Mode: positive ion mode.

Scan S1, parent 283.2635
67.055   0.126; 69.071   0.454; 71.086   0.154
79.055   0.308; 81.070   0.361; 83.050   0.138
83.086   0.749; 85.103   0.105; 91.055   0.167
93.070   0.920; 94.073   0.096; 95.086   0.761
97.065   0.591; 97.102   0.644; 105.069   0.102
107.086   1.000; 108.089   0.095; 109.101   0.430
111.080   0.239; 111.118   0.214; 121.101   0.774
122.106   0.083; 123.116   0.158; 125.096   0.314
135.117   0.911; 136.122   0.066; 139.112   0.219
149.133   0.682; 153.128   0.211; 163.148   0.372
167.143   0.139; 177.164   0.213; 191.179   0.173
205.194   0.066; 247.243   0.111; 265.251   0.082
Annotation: Composition C18H35O2+; not identified further. tR 336 s.
Peak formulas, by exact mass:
- 247.243 C18H31+ (2 H2O lost)
- 167.143 C11H19O+
- 153.128 C10H17O+
- 149.133 C11H17+
- 139.112 C9H15O+
- 135.117 C10H15+
- 125.096 C8H13O+
- 123.116 C9H15+
- 121.101 C9H13+
- 111.118 C8H15+
- 111.080 C7H11O+
- 109.101 C8H13+
- 107.086 C8H11+
- 105.069 C8H9+
- 97.102 C7H13+
- 97.065 C6H9O+
- 95.086 C7H11+
- 93.070 C7H9+
- 91.055 C7H7+
- 83.086 C6H11+
- 83.050 C5H7O+
- 81.070 C6H9+
- 79.055 C6H7+
- 71.086 C5H11+
- 69.071 C5H9+
- 67.055 C5H7+

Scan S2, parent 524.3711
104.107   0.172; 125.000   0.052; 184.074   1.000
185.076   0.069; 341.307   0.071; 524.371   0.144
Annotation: lysophosphatidylcholine; LPC 18:0; C26H54NO7P; [M+H]+. tR 337 s.
Peak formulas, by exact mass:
- 524.371 C26H55NO7P+ (precursor)
- 184.074 C5H15NO4P+
- 125.000 C2H6O4P+
- 104.107 C5H14NO+

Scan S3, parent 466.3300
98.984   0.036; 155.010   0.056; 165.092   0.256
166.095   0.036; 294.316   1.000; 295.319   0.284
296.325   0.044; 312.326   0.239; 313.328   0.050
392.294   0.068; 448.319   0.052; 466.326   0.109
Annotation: Likely formula C23H48NO6P ([M+H]+, ion C23H49NO6P+). tR 344 s.
Structure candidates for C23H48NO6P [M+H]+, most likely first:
- 0.09 CCCCCCCCC=CCCCCCCCCNCCOP(=O)(O)OCC(O)CO (in silico)
- 0.91 other
Peak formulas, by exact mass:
- 466.326 C23H49NO6P+ (precursor)
- 448.319 C23H47NO5P+ (H2O lost)
- 392.294 C20H43NO4P+ (C3H6O2 lost)
- 312.326 C20H42NO+
- 294.316 C20H40N+
- 165.092 C10H13O2+
- 155.010 C3H8O5P+

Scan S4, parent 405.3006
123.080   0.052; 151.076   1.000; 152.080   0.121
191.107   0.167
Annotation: Composition C25H41O4+; not identified further. Likely class: Prenol lipids. tR 362 s.
Peak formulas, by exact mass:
- 191.107 C12H15O2+
- 151.076 C9H11O2+
- 123.080 C8H11O+

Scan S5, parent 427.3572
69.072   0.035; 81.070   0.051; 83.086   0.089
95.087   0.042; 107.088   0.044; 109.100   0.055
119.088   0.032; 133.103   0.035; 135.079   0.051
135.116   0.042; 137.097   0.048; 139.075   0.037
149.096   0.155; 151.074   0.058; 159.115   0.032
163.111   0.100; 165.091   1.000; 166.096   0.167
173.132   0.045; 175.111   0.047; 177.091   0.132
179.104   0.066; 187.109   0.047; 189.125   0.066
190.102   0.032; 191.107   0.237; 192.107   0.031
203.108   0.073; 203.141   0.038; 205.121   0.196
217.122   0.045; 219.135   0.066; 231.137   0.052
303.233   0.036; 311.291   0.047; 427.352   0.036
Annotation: Composition C29H47O2+; not identified further. tR 408 s.
Structure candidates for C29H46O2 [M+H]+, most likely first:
- 0.48 CC(C)=CCCC(C)=CCCC(C)CCCC1(C)CCc2c(C)c(O)c(C)c(C)c2O1
- 0.52 other
Peak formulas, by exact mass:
- 231.137 C15H19O2+
- 217.122 C14H17O2+
- 191.107 C12H15O2+
- 177.091 C11H13O2+
- 175.111 C12H15O+
- 165.091 C10H13O2+
- 163.111 C11H15O+
- 149.096 C10H13O+
- 83.086 C6H11+
- 81.070 C6H9+

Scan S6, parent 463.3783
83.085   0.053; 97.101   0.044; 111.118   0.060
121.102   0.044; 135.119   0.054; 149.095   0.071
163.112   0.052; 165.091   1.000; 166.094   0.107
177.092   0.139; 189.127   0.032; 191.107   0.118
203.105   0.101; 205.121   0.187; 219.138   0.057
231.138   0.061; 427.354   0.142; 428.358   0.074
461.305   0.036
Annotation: Composition C29H51O4+; not identified further. This ion alone may not settle the call. tR 409 s.
Peak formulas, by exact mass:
- 231.138 C15H19O2+
- 219.138 C14H19O2+
- 191.107 C12H15O2+
- 165.091 C10H13O2+
- 163.112 C11H15O+
- 149.095 C10H13O+
- 121.102 C9H13+
- 111.118 C8H15+
- 97.101 C7H13+

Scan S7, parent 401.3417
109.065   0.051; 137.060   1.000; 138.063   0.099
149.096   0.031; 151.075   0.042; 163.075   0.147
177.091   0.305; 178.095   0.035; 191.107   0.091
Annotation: Composition C27H45O2+; not identified further. tR 416 s.
Peak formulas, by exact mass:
- 191.107 C12H15O2+
- 177.091 C11H13O2+
- 163.075 C10H11O2+
- 151.075 C9H11O2+
- 137.060 C8H9O2+
- 109.065 C7H9O+

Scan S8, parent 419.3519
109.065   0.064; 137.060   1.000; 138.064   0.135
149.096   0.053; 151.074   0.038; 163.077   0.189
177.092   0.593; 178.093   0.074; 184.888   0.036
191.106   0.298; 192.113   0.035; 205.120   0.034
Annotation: Likely formula C27H46O3 ([M+H]+, ion C27H47O3+). tR 424 s.
Structure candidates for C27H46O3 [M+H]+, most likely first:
- 0.49 Cc1cc(O)cc2c1OC(C)(CCCC(C)CCCC(C)CCCC(C)CO)CC2
- 0.51 other
Peak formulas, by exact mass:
- 191.106 C12H15O2+
- 177.092 C11H13O2+
- 149.096 C10H13O+
- 137.060 C8H9O2+
- 109.065 C7H9O+

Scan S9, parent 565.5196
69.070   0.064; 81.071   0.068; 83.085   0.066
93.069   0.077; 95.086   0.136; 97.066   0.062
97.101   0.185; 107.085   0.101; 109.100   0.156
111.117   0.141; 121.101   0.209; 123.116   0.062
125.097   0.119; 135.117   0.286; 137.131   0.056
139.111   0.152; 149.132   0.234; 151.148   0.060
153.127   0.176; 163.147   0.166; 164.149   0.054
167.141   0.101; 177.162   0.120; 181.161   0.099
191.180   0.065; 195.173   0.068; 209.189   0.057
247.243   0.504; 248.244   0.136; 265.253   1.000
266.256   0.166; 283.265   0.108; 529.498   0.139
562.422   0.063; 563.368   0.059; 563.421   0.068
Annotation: Composition C36H69O4+; not identified further. tR 427 s.
Peak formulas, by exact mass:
- 529.498 C36H65O2+ (2 H2O lost)
- 265.253 C18H33O+
- 247.243 C18H31+
- 209.189 C14H25O+
- 191.180 C14H23+
- 163.147 C12H19+
- 153.127 C10H17O+
- 151.148 C11H19+
- 149.132 C11H17+
- 139.111 C9H15O+
- 135.117 C10H15+
- 125.097 C8H13O+
- 123.116 C9H15+
- 121.101 C9H13+
- 111.117 C8H15+
- 107.085 C8H11+
- 97.101 C7H13+
- 97.066 C6H9O+
- 95.086 C7H11+
- 83.085 C6H11+
- 69.070 C5H9+

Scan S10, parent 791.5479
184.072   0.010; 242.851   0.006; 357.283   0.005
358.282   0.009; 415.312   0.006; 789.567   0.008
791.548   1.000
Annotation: Not annotated. tR 452 s.

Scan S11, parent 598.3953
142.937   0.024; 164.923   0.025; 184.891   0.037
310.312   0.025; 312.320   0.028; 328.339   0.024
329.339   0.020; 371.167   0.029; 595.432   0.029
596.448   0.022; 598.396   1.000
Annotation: No annotation. tR 465 s.

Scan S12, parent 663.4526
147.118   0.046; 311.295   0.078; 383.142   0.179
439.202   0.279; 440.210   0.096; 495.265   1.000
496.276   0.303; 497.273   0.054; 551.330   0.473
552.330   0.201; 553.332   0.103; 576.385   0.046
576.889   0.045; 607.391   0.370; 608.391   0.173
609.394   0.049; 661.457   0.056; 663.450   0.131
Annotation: Putatively Tris(2,4-di-tert-butylphenyl)phosphate (C42H63O4P, [M+H]+): c1(C(C)(C)C)cc(C(C)(C)C)ccc1OP(=O)(Oc1ccc(C(C)(C)C)cc1C(C)(C)C)Oc1ccc(C(C)(C)C)cc1C(C)(C)C. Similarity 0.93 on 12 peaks. tR 466 s.
Peak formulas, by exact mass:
- 663.450 C42H64O4P+ (precursor)
- 607.391 C38H56O4P+ (C4H8 lost)
- 551.330 C34H48O4P+
- 496.276 C30H41O4P+•
- 495.265 C30H40O4P+
- 439.202 C26H32O4P+
- 383.142 C22H24O4P+

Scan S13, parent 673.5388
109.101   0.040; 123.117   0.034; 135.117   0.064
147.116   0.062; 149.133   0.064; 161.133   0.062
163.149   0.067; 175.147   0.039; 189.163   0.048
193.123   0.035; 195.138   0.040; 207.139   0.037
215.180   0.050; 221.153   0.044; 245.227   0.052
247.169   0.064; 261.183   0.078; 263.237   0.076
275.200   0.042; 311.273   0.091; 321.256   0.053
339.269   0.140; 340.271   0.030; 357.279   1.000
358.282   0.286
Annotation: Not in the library, but it fragments like *OC1CCC2(C)C(C1)CC(O)C1C2CC(O)C2(C)C(C(C)CCC(=O)O)CCC12 with * = one 18:2 acyl chain offset by +2.0157 = +H2. Ion C42H73O6+, neutral C42H72O6. The link is tentative. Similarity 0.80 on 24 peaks. tR 496 s.
Peak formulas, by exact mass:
- 357.279 C24H37O2+
- 339.269 C24H35O+
- 275.200 C18H27O2+
- 263.237 C18H31O+
- 247.169 C16H23O2+
- 245.227 C18H29+
- 221.153 C14H21O2+
- 215.180 C16H23+
- 207.139 C13H19O2+
- 189.163 C14H21+
- 163.149 C12H19+
- 161.133 C12H17+
- 149.133 C11H17+
- 147.116 C11H15+

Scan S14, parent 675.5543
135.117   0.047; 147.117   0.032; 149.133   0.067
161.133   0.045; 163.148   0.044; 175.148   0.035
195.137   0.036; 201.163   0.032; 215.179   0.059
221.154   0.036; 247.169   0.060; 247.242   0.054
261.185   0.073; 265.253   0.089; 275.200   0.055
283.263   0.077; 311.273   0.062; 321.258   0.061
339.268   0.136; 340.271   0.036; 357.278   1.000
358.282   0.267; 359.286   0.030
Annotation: Composition C42H75O6+; not identified further. Likely class: Steroids and steroid derivatives. tR 516 s.
Peak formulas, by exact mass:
- 357.278 C24H37O2+
- 339.268 C24H35O+
- 321.258 C24H33+
- 311.273 C23H35+
- 283.263 C18H35O2+
- 275.200 C18H27O2+
- 265.253 C18H33O+
- 261.185 C17H25O2+
- 247.242 C18H31+
- 247.169 C16H23O2+
- 215.179 C16H23+
- 163.148 C12H19+
- 161.133 C12H17+
- 149.133 C11H17+
- 135.117 C10H15+

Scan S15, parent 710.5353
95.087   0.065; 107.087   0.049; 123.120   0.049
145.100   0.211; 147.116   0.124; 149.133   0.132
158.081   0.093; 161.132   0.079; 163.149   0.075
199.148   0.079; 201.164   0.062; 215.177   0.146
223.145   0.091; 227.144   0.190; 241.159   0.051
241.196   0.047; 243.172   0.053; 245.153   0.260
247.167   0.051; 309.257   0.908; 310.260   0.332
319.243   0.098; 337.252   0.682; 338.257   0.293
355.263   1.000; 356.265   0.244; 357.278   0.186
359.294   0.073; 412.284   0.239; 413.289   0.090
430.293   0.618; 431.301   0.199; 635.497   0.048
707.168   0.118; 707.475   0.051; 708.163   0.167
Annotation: Likely formula C44H71NO6 ([M+H]+, ion C44H72NO6+). tR 517 s.
Structure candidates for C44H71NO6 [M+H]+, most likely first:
- 0.21 CCCCCC=CCC=CCCCCCCCC(=O)OC1CCC2(C)C(CCC3C2CC(=O)C2(C)C(C(C)CCC(=O)NCC(=O)O)CCC32)C1 (in silico)
- 0.79 other
Peak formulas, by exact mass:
- 430.293 C26H40NO4+
- 412.284 C26H38NO3+
- 359.294 C24H39O2+
- 357.278 C24H37O2+
- 355.263 C24H35O2+
- 337.252 C24H33O+
- 319.243 C24H31+
- 309.257 C23H33+
- 245.153 C16H21O2+
- 241.196 C18H25+
- 241.159 C17H21O+
- 227.144 C16H19O+
- 201.164 C15H21+
- 199.148 C15H19+
- 163.149 C12H19+
- 161.132 C12H17+
- 158.081 C7H12NO3+
- 149.133 C11H17+
- 147.116 C11H15+

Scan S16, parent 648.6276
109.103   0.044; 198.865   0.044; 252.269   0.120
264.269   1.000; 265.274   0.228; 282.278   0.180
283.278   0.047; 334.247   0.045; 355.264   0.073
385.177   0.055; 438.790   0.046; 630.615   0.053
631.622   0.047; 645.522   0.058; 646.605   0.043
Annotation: Cer 18:1;O2/24:1, C42H81NO3, [M+H]+; ceramide by its class-specific fragments. tR 530 s.
Peak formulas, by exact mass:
- 282.278 C18H36NO+
- 264.269 C18H34N+
- 252.269 C17H34N+

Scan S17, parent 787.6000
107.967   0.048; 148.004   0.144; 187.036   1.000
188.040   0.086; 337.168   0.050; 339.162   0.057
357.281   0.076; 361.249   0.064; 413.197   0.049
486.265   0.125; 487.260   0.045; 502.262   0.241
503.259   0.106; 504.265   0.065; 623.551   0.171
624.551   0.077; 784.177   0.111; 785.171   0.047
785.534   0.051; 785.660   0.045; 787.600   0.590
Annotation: No confident match or formula. tR 540 s.

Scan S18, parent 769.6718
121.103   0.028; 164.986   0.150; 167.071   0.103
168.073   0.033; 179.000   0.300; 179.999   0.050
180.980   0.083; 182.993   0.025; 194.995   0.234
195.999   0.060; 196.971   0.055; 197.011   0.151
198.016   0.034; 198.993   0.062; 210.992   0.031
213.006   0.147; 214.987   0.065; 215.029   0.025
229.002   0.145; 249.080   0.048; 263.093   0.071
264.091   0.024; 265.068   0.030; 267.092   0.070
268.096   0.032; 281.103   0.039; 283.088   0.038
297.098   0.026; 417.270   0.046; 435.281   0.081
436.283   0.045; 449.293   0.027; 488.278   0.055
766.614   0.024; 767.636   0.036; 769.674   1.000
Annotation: No confident match or formula. tR 549 s.

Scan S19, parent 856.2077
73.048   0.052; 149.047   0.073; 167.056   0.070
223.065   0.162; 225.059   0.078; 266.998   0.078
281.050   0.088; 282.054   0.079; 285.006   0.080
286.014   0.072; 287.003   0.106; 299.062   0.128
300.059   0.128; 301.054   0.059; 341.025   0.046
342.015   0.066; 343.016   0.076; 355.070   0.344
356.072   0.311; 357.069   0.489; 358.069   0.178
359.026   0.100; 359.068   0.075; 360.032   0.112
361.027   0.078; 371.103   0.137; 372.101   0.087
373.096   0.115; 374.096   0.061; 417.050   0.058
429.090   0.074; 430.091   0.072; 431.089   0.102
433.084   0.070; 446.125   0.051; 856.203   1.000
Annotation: Unknown. tR 555 s.

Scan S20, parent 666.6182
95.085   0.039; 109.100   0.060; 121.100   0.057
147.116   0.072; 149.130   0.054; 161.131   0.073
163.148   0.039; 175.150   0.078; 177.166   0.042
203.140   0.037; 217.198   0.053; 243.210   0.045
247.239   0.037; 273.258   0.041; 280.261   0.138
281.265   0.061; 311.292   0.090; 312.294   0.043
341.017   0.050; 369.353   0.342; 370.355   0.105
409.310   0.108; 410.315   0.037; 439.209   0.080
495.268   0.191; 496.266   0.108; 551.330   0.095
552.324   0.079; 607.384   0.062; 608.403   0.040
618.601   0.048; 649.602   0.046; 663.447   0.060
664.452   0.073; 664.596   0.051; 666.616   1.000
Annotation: Fragments are those of a cholesteryl ester. Mass fits CE 18:2, C45H76O2, as [M+NH4]+. tR 564 s.
Peak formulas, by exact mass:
- 666.616 C45H80NO2+ (precursor)
- 618.601 C44H76N+ (CH4O2 lost)
- 369.353 C27H45+
- 273.258 C20H33+
- 243.210 C18H27+
- 163.148 C12H19+
- 147.116 C11H15+
- 121.100 C9H13+
